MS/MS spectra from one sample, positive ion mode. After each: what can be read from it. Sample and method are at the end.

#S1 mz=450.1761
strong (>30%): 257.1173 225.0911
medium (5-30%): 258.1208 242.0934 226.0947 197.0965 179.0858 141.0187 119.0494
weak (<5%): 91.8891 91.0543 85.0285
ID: Ion C22H28NO9+, likely [M+NH4]+ of C22H24O9; structure open. It comes off at 230 s.
Fragment ions: 257.1173: C16H17O3+ (C6H11NO6 lost) | 242.0934: C15H14O3+• | 225.0911: C15H13O2+ | 197.0965: C14H13O+ | 179.0858: C14H11+ | 141.0187: C6H5O4+ | 119.0494: C8H7O+ | 91.0543: C7H7+ | 85.0285: C4H5O2+

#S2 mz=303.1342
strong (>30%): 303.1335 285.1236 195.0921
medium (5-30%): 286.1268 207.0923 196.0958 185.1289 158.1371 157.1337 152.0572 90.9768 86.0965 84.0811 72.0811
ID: Ion C16H19N2O4+, likely [M+H]+ of C16H18N2O4; structure open. It comes off at 131 s.
Possible structures for C16H18N2O4 [M+H]+ (probability): Aspergillspin B, OCC(O)C(O)CC(O)c1nccc2c1[nH]c1ccccc12 (0.52) | something else (0.48)
Fragment ions: 303.1335: precursor | 285.1236: C16H17N2O3+ (H2O lost) | 207.0923: C14H11N2+ (C2H8O4 lost) | 195.0921: C13H11N2+ (C3H8O4 lost) | 86.0965: C5H12N+ | 84.0811: C5H10N+ | 72.0811: C4H10N+

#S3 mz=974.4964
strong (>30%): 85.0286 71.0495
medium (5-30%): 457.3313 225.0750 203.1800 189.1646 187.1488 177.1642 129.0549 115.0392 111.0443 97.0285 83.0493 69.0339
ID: Ion C47H76NO20+, likely [M+NH4]+ of C47H72O20; structure open. It comes off at 221 s.
Possible structures for C47H72O20 [M+NH4]+ (probability): CC1OC(OC2C(OC(=O)C34CCC(C)(C)CC3C3=CCC5C6(C)CC(O)C(OC7OC(C(=O)O)C(O)C(O)C7O)C(C)(C(=O)O)C6CCC5(C)C3(C)CC4)OCC(O)C2O)C(O)C(O)C1O (0.19) | something else (0.81)
Fragment ions: 457.3313: C29H45O4+ | 225.0750: C11H13O5+ | 203.1800: C15H23+ | 189.1646: C14H21+ | 187.1488: C14H19+ | 177.1642: C13H21+ | 129.0549: C6H9O3+ | 115.0392: C5H7O3+ | 111.0443: C6H7O2+ | 97.0285: C5H5O2+ | 85.0286: C4H5O2+ | 83.0493: C5H7O+ | 71.0495: C4H7O+ | 69.0339: C4H5O+

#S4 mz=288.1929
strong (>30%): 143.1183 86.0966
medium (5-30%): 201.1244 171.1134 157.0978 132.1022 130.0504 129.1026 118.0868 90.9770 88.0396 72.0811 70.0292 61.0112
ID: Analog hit: Gly-Ile | CCC(C)C(N=C(O)CN)C(=O)O | [M+H]+ | delta +99.0684 | +C5H9NO. (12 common, 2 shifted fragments) That gives C13H25N3O4 ([M+H]+). The formula is firmer than the structure. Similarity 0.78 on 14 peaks. It comes off at 127 s.
Fragment ions: 201.1244: C9H17N2O3+ (C4H9NO lost) | 171.1134: C8H15N2O2+ (C5H11NO2 lost) | 143.1183: C7H15N2O+ (C6H11NO3 lost) | 132.1022: C6H14NO2+ (C7H12N2O2 lost) | 130.0504: C5H8NO3+ (C8H18N2O lost) | 129.1026: C6H13N2O+ (C7H13NO3 lost) | 118.0868: C5H12NO2+ (C8H14N2O2 lost) | 88.0396: C3H6NO2+ | 86.0966: C5H12N+ | 72.0811: C4H10N+

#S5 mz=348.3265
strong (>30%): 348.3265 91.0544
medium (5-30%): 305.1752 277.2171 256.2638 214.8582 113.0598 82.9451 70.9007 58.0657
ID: Ion C23H42NO+, likely [M]+ of C23H42NO; structure open. It comes off at 256 s.
Possible structures for C23H42NO [M]+ (probability): C[N+](C)(CCCCCCCCCCCCCCO)Cc1ccccc1 (in silico) (0.20) | something else (0.80)
Fragment ions: 348.3265: precursor | 256.2638: C16H34NO+ (C7H8 lost) | 91.0544: C7H7+ | 58.0657: C3H8N+

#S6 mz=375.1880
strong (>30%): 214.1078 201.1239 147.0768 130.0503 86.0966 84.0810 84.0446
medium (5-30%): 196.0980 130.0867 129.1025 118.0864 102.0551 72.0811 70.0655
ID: Ion C15H27N4O7+, likely [M+H]+ of C15H26N4O7; structure open. It comes off at 31 s.
Fragment ions: 214.1078: C10H16NO4+ (C5H11N3O3 lost) | 201.1239: C9H17N2O3+ (C6H10N2O4 lost) | 196.0980: C10H14NO3+ (C5H13N3O4 lost) | 147.0768: C5H11N2O3+ | 130.0867: C6H12NO2+ | 130.0503: C5H8NO3+ | 129.1025: C6H13N2O+ | 118.0864: C5H12NO2+ | 102.0551: C4H8NO2+ | 86.0966: C5H12N+ | 84.0810: C5H10N+ | 84.0446: C4H6NO+ | 72.0811: C4H10N+ | 70.0655: C4H8N+

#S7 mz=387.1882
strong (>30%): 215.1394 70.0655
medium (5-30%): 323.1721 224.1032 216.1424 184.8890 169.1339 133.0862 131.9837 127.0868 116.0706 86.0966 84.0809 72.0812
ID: Ion C16H27N4O7+, likely [M+H]+ of C16H26N4O7; structure open. Class: Polypeptides. It comes off at 42 s.
Possible structures for C16H26N4O7 [M+H]+ (probability): CC(C)C(NC(=O)C1CCCN1C(=O)CNC(=O)C(N)CC(=O)O)C(=O)O (in silico) (0.19) | something else (0.81)
Fragment ions: 323.1721: C15H23N4O4+ (CH2O2 + H2O lost) | 224.1032: C10H14N3O3+ (C6H13NO4 lost) | 215.1394: C10H19N2O3+ (C6H8N2O4 lost) | 169.1339: C9H17N2O+ | 133.0862: C6H13O3+ | 127.0868: C6H11N2O+ | 116.0706: C5H10NO2+ | 86.0966: C5H12N+ | 84.0809: C5H10N+ | 72.0812: C4H10N+ | 70.0655: C4H8N+

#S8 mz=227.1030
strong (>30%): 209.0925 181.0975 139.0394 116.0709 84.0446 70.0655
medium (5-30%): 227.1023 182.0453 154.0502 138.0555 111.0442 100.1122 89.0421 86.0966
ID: Ion C10H15N2O4+, likely [M+H]+ of C10H14N2O4; structure open. Class: Carboxylic acids and derivatives. It comes off at 34 s.
Fragment ions: 227.1023: precursor | 209.0925: C10H13N2O3+ (H2O lost) | 182.0453: C8H8NO4+ (C2H7N lost) | 181.0975: C9H13N2O2+ (CH2O2 lost) | 154.0502: C7H8NO3+ (C3H7NO lost) | 139.0394: C7H7O3+ (C3H8N2O lost) | 138.0555: C7H8NO2+ (C3H7NO2 lost) | 116.0709: C5H10NO2+ (C5H5NO2 lost) | 111.0442: C6H7O2+ (C4H8N2O2 lost) | 86.0966: C5H12N+ (C5H3NO4 lost) | 84.0446: C4H6NO+ (C6H9NO3 lost) | 70.0655: C4H8N+ (C6H7NO4 lost)

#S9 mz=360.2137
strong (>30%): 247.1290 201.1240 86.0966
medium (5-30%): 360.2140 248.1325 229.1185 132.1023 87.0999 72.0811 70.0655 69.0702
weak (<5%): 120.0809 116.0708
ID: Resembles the [M+H]+ spectrum of Leu-Glu (CC(C)CC(N)C(=O)NC(CCC(=O)O)C(=O)O, m/z 261.1445); the precursor differs by +C5H9NO. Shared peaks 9, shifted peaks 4. That gives C16H29N3O6 ([M+H]+). Probably a valine-size residue added; the site is not known. The formula is firmer than the structure. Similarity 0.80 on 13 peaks. It comes off at 140 s.
Fragment ions: 360.2140: precursor | 247.1290: C10H19N2O5+ (C6H11NO lost) | 229.1185: C10H17N2O4+ (C6H13NO2 lost) | 201.1240: C9H17N2O3+ (C7H13NO3 lost) | 116.0708: C5H10NO2+ | 86.0966: C5H12N+ | 72.0811: C4H10N+ | 70.0655: C4H8N+ | 69.0702: C5H9+

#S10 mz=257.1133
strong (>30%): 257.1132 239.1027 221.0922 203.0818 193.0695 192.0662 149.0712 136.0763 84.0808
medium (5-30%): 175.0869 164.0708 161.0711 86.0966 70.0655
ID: Ion C11H17N2O5+, likely [M+H]+ of C11H16N2O5; structure open. It comes off at 32 s.
Fragment ions: 257.1132: precursor | 239.1027: C11H15N2O4+ (H2O lost) | 221.0922: C11H13N2O3+ (2 H2O lost) | 203.0818: C11H11N2O2+ (3 H2O lost) | 192.0662: C10H10NO3+ (CH7NO2 lost) | 175.0869: C10H11N2O+ (CH6O4 lost) | 164.0708: C9H10NO2+ (C2H7NO3 lost) | 161.0711: C9H9N2O+ (C2H8O4 lost) | 149.0712: C8H9N2O+ (C3H8O4 lost) | 136.0763: C8H10NO+ (C3H7NO4 lost) | 86.0966: C5H12N+ (C6H5NO5 lost) | 84.0808: C5H10N+ (C6H7NO5 lost) | 70.0655: C4H8N+ (C7H9NO5 lost)

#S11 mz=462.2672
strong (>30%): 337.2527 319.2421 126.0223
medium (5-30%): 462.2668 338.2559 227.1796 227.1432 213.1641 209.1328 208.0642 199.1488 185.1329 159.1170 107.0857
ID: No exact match. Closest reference: Taurodeoxycholic acid, CC(CCC(=O)NCCS(=O)(=O)O)C1CCC2C3CCC4CC(O)CCC4(C)C3CC(O)C12C ([M+H-2H2O]+ 464.2829), shifted by -2.0157 (-H2). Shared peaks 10, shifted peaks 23. That gives C26H40NO4S+. The scaffold is a hypothesis. It comes off at 219 s.
Fragment ions: 462.2668: precursor | 337.2527: C24H33O+ (C2H7NO3S lost) | 319.2421: C24H31+ (C2H9NO4S lost) | 227.1796: C17H23+ | 227.1432: C16H19O+ | 213.1641: C16H21+ | 209.1328: C16H17+ | 208.0642: C7H14NO4S+ | 199.1488: C15H19+ | 185.1329: C14H17+ | 159.1170: C12H15+ | 126.0223: C2H8NO3S+ | 107.0857: C8H11+

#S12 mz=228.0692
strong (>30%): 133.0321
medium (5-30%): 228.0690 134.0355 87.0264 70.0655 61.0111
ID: Ion formula probably C10H14NO3S+. It comes off at 39 s.
Possible structures for C10H14NO3S [M]+ (probability): CSCCC(C(=O)O)[n+]1cccc(O)c1 (in silico) (0.17) | something else (0.83)
Fragment ions: 228.0690: precursor | 133.0321: C5H9O2S+ (C5H5NO lost) | 87.0264: C4H7S+ (C6H7NO3 lost) | 70.0655: C4H8N+ (C6H6O3S lost) | 61.0111: C2H5S+ (C8H9NO3 lost)

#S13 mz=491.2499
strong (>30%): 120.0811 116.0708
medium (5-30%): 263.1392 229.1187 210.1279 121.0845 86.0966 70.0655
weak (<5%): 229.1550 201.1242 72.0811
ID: Ion C24H35N4O7+, likely [M+H]+ of C24H34N4O7; structure open. It comes off at 164 s.
Fragment ions: 263.1392: C14H19N2O3+ | 229.1550: C11H21N2O3+ | 229.1187: C10H17N2O4+ | 210.1279: C15H16N+ | 201.1242: C9H17N2O3+ | 120.0811: C8H10N+ | 116.0708: C5H10NO2+ | 86.0966: C5H12N+ | 72.0811: C4H10N+ | 70.0655: C4H8N+

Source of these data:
Organism: Mus musculus
Instrument: Q Exactive
Sample metadata: treatment: mono-colonized with Clostridium sordelli; material: feces
Project: Mono-Colonized GF Reporter Mice
